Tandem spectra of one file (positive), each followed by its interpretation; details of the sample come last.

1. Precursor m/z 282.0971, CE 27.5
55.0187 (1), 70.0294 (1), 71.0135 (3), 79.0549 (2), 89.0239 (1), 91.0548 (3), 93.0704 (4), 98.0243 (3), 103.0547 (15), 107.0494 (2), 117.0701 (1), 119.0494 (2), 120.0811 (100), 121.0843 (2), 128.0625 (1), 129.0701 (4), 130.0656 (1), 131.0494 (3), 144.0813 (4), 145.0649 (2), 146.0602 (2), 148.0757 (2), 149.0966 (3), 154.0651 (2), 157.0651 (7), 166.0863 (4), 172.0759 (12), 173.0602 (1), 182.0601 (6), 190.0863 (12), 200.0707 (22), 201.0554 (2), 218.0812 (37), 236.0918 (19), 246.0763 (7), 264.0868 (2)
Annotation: Likely formula C13H15NO6 ([M+H]+, ion C13H16NO6+). (p = 0.99).
Structure candidates for C13H15NO6 [M+H]+, most likely first: O=C(O)CC(O)C(=O)NC(Cc1ccccc1)C(=O)O (in silico) 0.15 | O=C(CC(O)C(=O)O)NC(Cc1ccccc1)C(=O)O (in silico) 0.07 | something else 0.78
Assigned peaks: 103.0547: C8H7+ | 120.0811: C8H10N+ | 157.0651: C11H9O+ | 172.0759: C11H10NO+ | 182.0601: C12H8NO+ | 190.0863: C11H12NO2+ | 200.0707: C12H10NO2+ | 218.0812: C12H12NO3+ | 236.0918: C12H14NO4+ | 246.0763: C13H12NO4+

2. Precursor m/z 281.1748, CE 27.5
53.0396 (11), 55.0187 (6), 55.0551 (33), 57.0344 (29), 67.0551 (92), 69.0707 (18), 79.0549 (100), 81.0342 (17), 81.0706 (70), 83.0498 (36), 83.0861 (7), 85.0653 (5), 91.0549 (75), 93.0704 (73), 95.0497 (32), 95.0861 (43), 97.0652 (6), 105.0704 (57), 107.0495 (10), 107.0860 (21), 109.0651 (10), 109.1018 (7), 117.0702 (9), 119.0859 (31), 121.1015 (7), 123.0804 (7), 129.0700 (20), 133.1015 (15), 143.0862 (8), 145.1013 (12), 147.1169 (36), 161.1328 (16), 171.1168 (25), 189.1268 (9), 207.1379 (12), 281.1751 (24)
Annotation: The ion is C16H25O4+. (p = 1.00).
Assigned peaks: 53.0396: C4H5+ | 55.0187: C3H3O+ | 55.0551: C4H7+ | 57.0344: C3H5O+ | 67.0551: C5H7+ | 69.0707: C5H9+ | 79.0549: C6H7+ | 81.0342: C5H5O+ | 81.0706: C6H9+ | 83.0498: C5H7O+ | 83.0861: C6H11+ | 85.0653: C5H9O+ | 91.0549: C7H7+ | 93.0704: C7H9+ | 95.0497: C6H7O+ | 95.0861: C7H11+ | 97.0652: C6H9O+ | 105.0704: C8H9+ | 107.0495: C7H7O+ | 107.0860: C8H11+ | 109.0651: C7H9O+ | 109.1018: C8H13+ | 117.0702: C9H9+ | 119.0859: C9H11+ | 121.1015: C9H13+ | 123.0804: C8H11O+ | 129.0700: C10H9+ | 133.1015: C10H13+ | 143.0862: C11H11+ | 145.1013: C11H13+ | 147.1169: C11H15+ | 161.1328: C12H17+ | 171.1168: C13H15+ | 189.1268: C13H17O+ | 207.1379: C13H19O2+ | 281.1751: precursor

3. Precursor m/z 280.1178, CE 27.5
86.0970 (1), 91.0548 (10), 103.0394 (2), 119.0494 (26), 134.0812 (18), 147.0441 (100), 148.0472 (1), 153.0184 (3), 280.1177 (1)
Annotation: Likely formula C14H17NO5 ([M+H]+, ion C14H18NO5+). (p = 0.97).
Assigned peaks: 91.0548: C7H7+ | 119.0494: C8H7O+ | 134.0812: C5H12NO3+ | 147.0441: C9H7O2+ | 280.1177: precursor

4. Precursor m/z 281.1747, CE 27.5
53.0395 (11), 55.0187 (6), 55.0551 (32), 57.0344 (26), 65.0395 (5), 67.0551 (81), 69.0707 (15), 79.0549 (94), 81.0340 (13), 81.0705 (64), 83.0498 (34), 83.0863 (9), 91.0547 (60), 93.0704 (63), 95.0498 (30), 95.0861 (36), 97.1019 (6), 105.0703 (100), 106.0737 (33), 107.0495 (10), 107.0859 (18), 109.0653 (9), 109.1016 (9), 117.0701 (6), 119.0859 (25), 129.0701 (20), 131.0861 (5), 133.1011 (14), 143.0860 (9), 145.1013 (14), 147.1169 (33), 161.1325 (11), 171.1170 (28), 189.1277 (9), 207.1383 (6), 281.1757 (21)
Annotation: The ion is C16H25O4+. (p = 1.00).
Assigned peaks: 53.0395: C4H5+ | 55.0187: C3H3O+ | 55.0551: C4H7+ | 57.0344: C3H5O+ | 65.0395: C5H5+ | 67.0551: C5H7+ | 69.0707: C5H9+ | 79.0549: C6H7+ | 81.0340: C5H5O+ | 81.0705: C6H9+ | 83.0498: C5H7O+ | 83.0863: C6H11+ | 91.0547: C7H7+ | 93.0704: C7H9+ | 95.0498: C6H7O+ | 95.0861: C7H11+ | 97.1019: C7H13+ | 105.0703: C8H9+ | 107.0495: C7H7O+ | 107.0859: C8H11+ | 109.0653: C7H9O+ | 109.1016: C8H13+ | 117.0701: C9H9+ | 119.0859: C9H11+ | 129.0701: C10H9+ | 131.0861: C10H11+ | 133.1011: C10H13+ | 143.0860: C11H11+ | 145.1013: C11H13+ | 147.1169: C11H15+ | 161.1325: C12H17+ | 171.1170: C13H15+ | 189.1277: C13H17O+ | 207.1383: C13H19O2+ | 281.1757: precursor

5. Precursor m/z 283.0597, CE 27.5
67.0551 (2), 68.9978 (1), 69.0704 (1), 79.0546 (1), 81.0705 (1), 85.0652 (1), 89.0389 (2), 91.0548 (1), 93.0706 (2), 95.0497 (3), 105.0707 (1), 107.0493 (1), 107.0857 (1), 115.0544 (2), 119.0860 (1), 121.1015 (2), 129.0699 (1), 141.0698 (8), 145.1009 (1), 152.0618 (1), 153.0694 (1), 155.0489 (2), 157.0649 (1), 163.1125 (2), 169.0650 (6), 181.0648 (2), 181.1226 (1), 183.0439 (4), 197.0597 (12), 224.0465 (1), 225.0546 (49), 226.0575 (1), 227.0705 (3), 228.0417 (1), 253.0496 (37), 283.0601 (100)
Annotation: Likely formula C16H10O5 ([M+H]+, ion C16H11O5+). Class: Isoflavonoids. (p = 0.97).
Structure candidates for C16H10O5 [M+H]+, most likely first: Pseudobaptigenin, O=c1c(-c2ccc3c(c2)OCO3)coc2cc(O)ccc12 0.21 | Dehydromaackiain, Oc1ccc2c(c1)OCc1c-2oc2cc3c(cc12)OCO3 0.06 | something else 0.73
Assigned peaks: 89.0389: C7H5+ | 115.0544: C9H7+ | 169.0650: C12H9O+ | 183.0439: C12H7O2+ | 197.0597: C13H9O2+ | 225.0546: C14H9O3+ | 227.0705: C14H11O3+ | 253.0496: C15H9O4+ | 283.0601: precursor

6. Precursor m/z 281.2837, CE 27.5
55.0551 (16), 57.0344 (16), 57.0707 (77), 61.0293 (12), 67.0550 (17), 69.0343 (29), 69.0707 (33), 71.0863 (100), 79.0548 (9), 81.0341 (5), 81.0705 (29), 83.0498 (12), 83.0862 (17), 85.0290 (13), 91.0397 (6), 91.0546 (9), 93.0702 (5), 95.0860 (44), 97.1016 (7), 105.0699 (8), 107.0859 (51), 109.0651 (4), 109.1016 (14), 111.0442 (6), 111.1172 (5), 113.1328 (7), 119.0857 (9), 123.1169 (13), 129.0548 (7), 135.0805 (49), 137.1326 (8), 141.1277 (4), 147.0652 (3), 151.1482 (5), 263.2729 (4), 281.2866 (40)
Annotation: The ion is C19H37O+. (p = 0.90).
Assigned peaks: 55.0551: C4H7+ | 57.0344: C3H5O+ | 57.0707: C4H9+ | 67.0550: C5H7+ | 69.0343: C4H5O+ | 69.0707: C5H9+ | 71.0863: C5H11+ | 79.0548: C6H7+ | 81.0705: C6H9+ | 83.0498: C5H7O+ | 83.0862: C6H11+ | 93.0702: C7H9+ | 95.0860: C7H11+ | 97.1016: C7H13+ | 107.0859: C8H11+ | 109.1016: C8H13+ | 111.1172: C8H15+ | 113.1328: C8H17+ | 123.1169: C9H15+ | 137.1326: C10H17+ | 141.1277: C9H17O+ | 151.1482: C11H19+ | 281.2866: precursor

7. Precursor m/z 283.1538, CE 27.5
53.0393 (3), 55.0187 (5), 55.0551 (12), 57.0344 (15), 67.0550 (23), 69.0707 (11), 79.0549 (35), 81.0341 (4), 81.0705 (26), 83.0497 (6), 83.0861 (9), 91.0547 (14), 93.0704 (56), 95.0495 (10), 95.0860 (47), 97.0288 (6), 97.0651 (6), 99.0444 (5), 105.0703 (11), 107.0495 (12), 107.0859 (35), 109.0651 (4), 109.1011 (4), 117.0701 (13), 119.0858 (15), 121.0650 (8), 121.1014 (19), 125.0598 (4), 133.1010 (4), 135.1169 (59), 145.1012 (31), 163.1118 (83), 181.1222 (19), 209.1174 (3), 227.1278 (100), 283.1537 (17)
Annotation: Likely formula C15H22O5 ([M+H]+, ion C15H23O5+). (p = 0.81).
Assigned peaks: 55.0187: C3H3O+ | 55.0551: C4H7+ | 57.0344: C3H5O+ | 67.0550: C5H7+ | 69.0707: C5H9+ | 79.0549: C6H7+ | 81.0341: C5H5O+ | 81.0705: C6H9+ | 83.0497: C5H7O+ | 83.0861: C6H11+ | 91.0547: C7H7+ | 93.0704: C7H9+ | 95.0495: C6H7O+ | 95.0860: C7H11+ | 97.0288: C5H5O2+ | 97.0651: C6H9O+ | 99.0444: C5H7O2+ | 105.0703: C8H9+ | 107.0495: C7H7O+ | 107.0859: C8H11+ | 109.0651: C7H9O+ | 117.0701: C9H9+ | 119.0858: C9H11+ | 121.0650: C8H9O+ | 121.1014: C9H13+ | 125.0598: C7H9O2+ | 135.1169: C10H15+ | 145.1012: C11H13+ | 163.1118: C11H15O+ | 181.1222: C11H17O2+ | 227.1278: C12H19O4+ | 283.1537: precursor

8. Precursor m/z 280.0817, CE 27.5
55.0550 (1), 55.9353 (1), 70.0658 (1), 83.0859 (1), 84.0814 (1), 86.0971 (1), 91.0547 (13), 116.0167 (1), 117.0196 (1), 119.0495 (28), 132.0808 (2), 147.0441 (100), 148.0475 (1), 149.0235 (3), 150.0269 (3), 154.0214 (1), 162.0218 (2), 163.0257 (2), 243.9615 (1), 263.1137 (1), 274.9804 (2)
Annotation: The ion is C13H14NO6+. (p = 0.99).
Assigned peaks: 91.0547: C7H7+ | 119.0495: C8H7O+ | 147.0441: C9H7O2+

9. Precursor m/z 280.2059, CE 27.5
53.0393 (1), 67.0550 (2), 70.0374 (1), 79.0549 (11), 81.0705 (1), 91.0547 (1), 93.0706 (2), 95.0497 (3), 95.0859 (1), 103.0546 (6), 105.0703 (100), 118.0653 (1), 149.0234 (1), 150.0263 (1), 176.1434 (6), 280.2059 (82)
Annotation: The ion is C20H26N+. (p = 0.99).
Assigned peaks: 79.0549: C6H7+ | 103.0546: C8H7+ | 105.0703: C8H9+ | 176.1434: C12H18N+ | 280.2059: precursor

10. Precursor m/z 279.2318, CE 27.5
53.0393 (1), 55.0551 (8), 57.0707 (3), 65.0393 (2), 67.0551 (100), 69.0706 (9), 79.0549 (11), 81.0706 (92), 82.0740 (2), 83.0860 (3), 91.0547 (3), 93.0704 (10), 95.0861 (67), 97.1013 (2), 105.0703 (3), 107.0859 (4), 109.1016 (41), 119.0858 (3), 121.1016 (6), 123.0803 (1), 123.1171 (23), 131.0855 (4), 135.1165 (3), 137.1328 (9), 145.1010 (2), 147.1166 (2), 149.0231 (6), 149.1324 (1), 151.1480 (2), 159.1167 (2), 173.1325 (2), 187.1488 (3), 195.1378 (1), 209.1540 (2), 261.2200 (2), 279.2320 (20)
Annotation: The ion is C18H31O2+. (p = 1.00).
Assigned peaks: 55.0551: C4H7+ | 67.0551: C5H7+ | 69.0706: C5H9+ | 79.0549: C6H7+ | 81.0706: C6H9+ | 93.0704: C7H9+ | 95.0861: C7H11+ | 107.0859: C8H11+ | 109.1016: C8H13+ | 121.1016: C9H13+ | 123.1171: C9H15+ | 137.1328: C10H17+ | 279.2320: precursor

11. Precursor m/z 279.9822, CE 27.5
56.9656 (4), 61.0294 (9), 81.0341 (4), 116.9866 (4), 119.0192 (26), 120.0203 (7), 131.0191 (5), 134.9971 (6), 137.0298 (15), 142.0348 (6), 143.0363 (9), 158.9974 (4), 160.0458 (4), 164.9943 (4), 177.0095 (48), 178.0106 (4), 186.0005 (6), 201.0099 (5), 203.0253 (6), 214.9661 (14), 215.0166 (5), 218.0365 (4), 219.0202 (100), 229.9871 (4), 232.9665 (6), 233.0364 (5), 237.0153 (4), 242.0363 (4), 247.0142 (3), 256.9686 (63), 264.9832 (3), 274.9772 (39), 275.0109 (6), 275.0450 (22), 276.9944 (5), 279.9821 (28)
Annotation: Unknown.

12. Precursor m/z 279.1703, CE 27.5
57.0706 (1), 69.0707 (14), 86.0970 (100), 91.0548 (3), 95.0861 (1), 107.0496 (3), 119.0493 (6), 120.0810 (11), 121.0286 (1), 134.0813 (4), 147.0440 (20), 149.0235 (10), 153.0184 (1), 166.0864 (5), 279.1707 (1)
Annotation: Likely formula C15H22N2O3 ([M+H]+, ion C15H23N2O3+). Class: Carboxylic acids and derivatives. (p = 0.97).
Structure candidates for C15H22N2O3 [M+H]+, most likely first: H-Ile-Phe, CCC(C)C(N)C(=O)NC(Cc1ccccc1)C(=O)O 0.17 | H-Leu-Phe-OH, CC(C)CC(N)C(=O)NC(Cc1ccccc1)C(=O)O 0.06 | something else 0.77
Assigned peaks: 69.0707: C5H9+ | 86.0970: C5H12N+ | 119.0493: C8H7O+ | 120.0810: C8H10N+ | 134.0813: C5H12NO3+ | 147.0440: C9H7O2+ | 149.0235: C8H5O3+ | 166.0864: C9H12NO2+ | 279.1707: precursor

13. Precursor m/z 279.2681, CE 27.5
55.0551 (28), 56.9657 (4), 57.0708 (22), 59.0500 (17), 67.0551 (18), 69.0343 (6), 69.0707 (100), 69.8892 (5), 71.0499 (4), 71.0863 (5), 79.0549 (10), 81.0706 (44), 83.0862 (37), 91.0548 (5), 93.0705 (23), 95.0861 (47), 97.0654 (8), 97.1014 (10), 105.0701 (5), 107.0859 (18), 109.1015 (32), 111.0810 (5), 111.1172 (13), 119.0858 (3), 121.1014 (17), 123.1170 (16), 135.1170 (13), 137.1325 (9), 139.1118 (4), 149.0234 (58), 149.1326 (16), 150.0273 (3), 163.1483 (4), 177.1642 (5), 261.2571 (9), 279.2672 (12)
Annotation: The ion is C19H35O+. (p = 1.00).
Assigned peaks: 55.0551: C4H7+ | 57.0708: C4H9+ | 59.0500: C3H7O+ | 67.0551: C5H7+ | 69.0343: C4H5O+ | 69.0707: C5H9+ | 71.0863: C5H11+ | 79.0549: C6H7+ | 81.0706: C6H9+ | 83.0862: C6H11+ | 91.0548: C7H7+ | 93.0705: C7H9+ | 95.0861: C7H11+ | 97.0654: C6H9O+ | 97.1014: C7H13+ | 105.0701: C8H9+ | 107.0859: C8H11+ | 109.1015: C8H13+ | 111.0810: C7H11O+ | 111.1172: C8H15+ | 121.1014: C9H13+ | 123.1170: C9H15+ | 135.1170: C10H15+ | 137.1325: C10H17+ | 139.1118: C9H15O+ | 149.1326: C11H17+ | 163.1483: C12H19+ | 177.1642: C13H21+ | 261.2571: C19H33+ | 279.2672: precursor

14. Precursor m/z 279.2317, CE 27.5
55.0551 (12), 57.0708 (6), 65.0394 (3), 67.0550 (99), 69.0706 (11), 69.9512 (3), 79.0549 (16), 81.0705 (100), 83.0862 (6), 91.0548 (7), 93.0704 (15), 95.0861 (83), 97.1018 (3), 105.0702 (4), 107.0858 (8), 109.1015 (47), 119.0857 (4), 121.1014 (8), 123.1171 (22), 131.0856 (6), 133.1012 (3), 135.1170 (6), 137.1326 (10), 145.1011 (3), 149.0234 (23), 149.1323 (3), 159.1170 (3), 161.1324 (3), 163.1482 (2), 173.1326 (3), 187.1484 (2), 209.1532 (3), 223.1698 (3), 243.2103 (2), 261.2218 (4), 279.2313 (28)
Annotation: The ion is C18H31O2+. (p = 1.00).
Assigned peaks: 55.0551: C4H7+ | 57.0708: C4H9+ | 67.0550: C5H7+ | 69.0706: C5H9+ | 79.0549: C6H7+ | 81.0705: C6H9+ | 83.0862: C6H11+ | 91.0548: C7H7+ | 93.0704: C7H9+ | 95.0861: C7H11+ | 105.0702: C8H9+ | 107.0858: C8H11+ | 109.1015: C8H13+ | 119.0857: C9H11+ | 121.1014: C9H13+ | 123.1171: C9H15+ | 131.0856: C10H11+ | 135.1170: C10H15+ | 137.1326: C10H17+ | 279.2313: precursor

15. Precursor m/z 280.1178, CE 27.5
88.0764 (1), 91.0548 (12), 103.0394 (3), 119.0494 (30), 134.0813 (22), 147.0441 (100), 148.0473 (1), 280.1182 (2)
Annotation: Likely formula C14H17NO5 ([M+H]+, ion C14H18NO5+). (p = 0.97).
Assigned peaks: 91.0548: C7H7+ | 119.0494: C8H7O+ | 134.0813: C5H12NO3+ | 147.0441: C9H7O2+ | 280.1182: precursor

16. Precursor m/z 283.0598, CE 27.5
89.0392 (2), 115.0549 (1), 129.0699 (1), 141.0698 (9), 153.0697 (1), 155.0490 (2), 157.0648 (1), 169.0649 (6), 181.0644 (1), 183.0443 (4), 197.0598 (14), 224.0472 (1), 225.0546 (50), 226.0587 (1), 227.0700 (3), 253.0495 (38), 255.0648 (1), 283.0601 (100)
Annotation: Likely formula C16H10O5 ([M+H]+, ion C16H11O5+). (p = 1.00).
Structure candidates for C16H10O5 [M+H]+, most likely first: Pseudobaptigenin, O=c1c(-c2ccc3c(c2)OCO3)coc2cc(O)ccc12 0.21 | Dehydromaackiain, Oc1ccc2c(c1)OCc1c-2oc2cc3c(cc12)OCO3 0.06 | something else 0.73
Assigned peaks: 89.0392: C7H5+ | 169.0649: C12H9O+ | 183.0443: C12H7O2+ | 197.0598: C13H9O2+ | 225.0546: C14H9O3+ | 227.0700: C14H11O3+ | 253.0495: C15H9O4+ | 283.0601: precursor

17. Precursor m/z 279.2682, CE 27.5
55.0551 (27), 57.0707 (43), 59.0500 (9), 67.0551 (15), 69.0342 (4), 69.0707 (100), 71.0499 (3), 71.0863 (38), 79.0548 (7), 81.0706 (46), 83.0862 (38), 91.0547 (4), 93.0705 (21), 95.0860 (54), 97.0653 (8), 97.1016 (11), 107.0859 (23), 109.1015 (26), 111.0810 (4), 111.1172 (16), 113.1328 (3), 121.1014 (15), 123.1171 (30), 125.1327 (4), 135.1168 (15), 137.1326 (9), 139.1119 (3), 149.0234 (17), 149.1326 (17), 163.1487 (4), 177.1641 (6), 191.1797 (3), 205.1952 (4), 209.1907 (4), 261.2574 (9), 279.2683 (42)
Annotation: The ion is C19H35O+. (p = 1.00).
Assigned peaks: 55.0551: C4H7+ | 57.0707: C4H9+ | 59.0500: C3H7O+ | 67.0551: C5H7+ | 69.0342: C4H5O+ | 69.0707: C5H9+ | 71.0863: C5H11+ | 79.0548: C6H7+ | 81.0706: C6H9+ | 83.0862: C6H11+ | 93.0705: C7H9+ | 95.0860: C7H11+ | 97.0653: C6H9O+ | 97.1016: C7H13+ | 107.0859: C8H11+ | 109.1015: C8H13+ | 111.0810: C7H11O+ | 111.1172: C8H15+ | 121.1014: C9H13+ | 123.1171: C9H15+ | 135.1168: C10H15+ | 137.1326: C10H17+ | 149.1326: C11H17+ | 163.1487: C12H19+ | 177.1641: C13H21+ | 205.1952: C15H25+ | 261.2574: C19H33+ | 279.2683: precursor

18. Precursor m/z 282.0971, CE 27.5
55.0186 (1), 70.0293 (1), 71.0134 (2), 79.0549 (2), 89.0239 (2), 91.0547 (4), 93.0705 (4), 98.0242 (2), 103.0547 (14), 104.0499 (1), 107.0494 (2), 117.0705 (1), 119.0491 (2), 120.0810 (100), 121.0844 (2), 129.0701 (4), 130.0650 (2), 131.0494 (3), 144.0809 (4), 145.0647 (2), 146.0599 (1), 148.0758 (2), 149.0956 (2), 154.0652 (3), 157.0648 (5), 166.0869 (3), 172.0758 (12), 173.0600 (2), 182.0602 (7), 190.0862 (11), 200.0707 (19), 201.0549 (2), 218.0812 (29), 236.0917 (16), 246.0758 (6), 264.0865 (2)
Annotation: Likely formula C13H15NO6 ([M+H]+, ion C13H16NO6+). (p = 0.99).
Structure candidates for C13H15NO6 [M+H]+, most likely first: O=C(O)CC(O)C(=O)NC(Cc1ccccc1)C(=O)O (in silico) 0.15 | O=C(CC(O)C(=O)O)NC(Cc1ccccc1)C(=O)O (in silico) 0.07 | something else 0.78
Assigned peaks: 103.0547: C8H7+ | 120.0810: C8H10N+ | 157.0648: C11H9O+ | 172.0758: C11H10NO+ | 182.0602: C12H8NO+ | 190.0862: C11H12NO2+ | 200.0707: C12H10NO2+ | 218.0812: C12H12NO3+ | 236.0917: C12H14NO4+ | 246.0758: C13H12NO4+

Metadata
Species named by the depositors: Indigofera bungeana
Instrument: Q Exactive
Project: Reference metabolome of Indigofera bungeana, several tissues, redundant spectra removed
